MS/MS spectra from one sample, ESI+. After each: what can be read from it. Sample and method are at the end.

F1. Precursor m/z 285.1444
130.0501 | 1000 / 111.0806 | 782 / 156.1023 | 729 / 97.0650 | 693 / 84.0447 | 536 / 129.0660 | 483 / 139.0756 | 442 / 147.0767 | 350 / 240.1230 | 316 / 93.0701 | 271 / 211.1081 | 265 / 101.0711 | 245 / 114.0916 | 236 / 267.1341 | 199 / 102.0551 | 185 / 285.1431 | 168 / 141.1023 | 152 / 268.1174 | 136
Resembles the [M+H]+ spectrum of a known compound (CCCC=CC(=O)NC(CCC(N)=O)C(=O)O, m/z 243.1339); the precursor differs by +C2H2O. That gives C13H20N2O5 ([M+H]+). The link is tentative. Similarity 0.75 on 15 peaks. tR 57 s.
Peak assignments: 285.1431 C13H21N2O5+ (precursor); 268.1174 C13H18NO5+; 267.1341 C13H19N2O4+; 240.1230 C12H18NO4+; 156.1023 C8H14NO2+; 147.0767 C5H11N2O3+; 139.0756 C8H11O2+; 130.0501 C5H8NO3+; 129.0660 C5H9N2O2+; 114.0916 C6H12NO+; 111.0806 C7H11O+; 102.0551 C4H8NO2+; 101.0711 C4H9N2O+; 97.0650 C6H9O+; 84.0447 C4H6NO+

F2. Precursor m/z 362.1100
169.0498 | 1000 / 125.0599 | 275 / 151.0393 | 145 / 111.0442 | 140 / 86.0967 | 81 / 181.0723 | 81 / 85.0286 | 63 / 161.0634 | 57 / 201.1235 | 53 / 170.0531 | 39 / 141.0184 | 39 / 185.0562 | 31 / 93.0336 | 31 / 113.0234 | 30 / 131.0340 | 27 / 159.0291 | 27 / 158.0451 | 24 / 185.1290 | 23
Ion C14H20NO10+, likely [M+NH4]+ of C14H16O10; structure open. tR 37 s.
Peak assignments: 169.0498 C8H9O4+; 151.0393 C8H7O3+; 125.0599 C7H9O2+; 111.0442 C6H7O2+; 85.0286 C4H5O2+
Chance of each structure for C14H16O10 [M+NH4]+: Vanillic acid 4-O-glucuronide, COc1cc(C(=O)O)ccc1OC1OC(C(=O)O)C(O)C(O)C1O 8%; Vanillic acid glucuronide, COc1cc(C(=O)OC2OC(C(=O)O)C(O)C(O)C2O)ccc1O 8%; Isovanillic acid glucuronide, COc1ccc(C(=O)OC2OC(C(=O)O)C(O)C(O)C2O)cc1O 3%; none of these 81%

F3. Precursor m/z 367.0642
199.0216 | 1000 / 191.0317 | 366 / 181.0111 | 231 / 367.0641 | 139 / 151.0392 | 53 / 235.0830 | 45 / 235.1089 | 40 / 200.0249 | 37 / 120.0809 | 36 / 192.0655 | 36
Ion C14H16NaO10+, likely [M+Na]+ of C14H16O10; structure open. tR 60 s.
Peak assignments: 367.0641 C14H16NaO10+ (precursor); 199.0216 C6H8NaO6+; 191.0317 C8H8NaO4+; 181.0111 C6H6NaO5+; 151.0392 C8H7O3+

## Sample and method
Organism: Homo sapiens
Acquired on: Q Exactive
Material: urine
Clinical group: healthy
Extract: methanol
Method: C18 positive ESI, Q Exactive
Title: Amerindians UrbanizationGradient
Tags: feces, urine, skin, urban
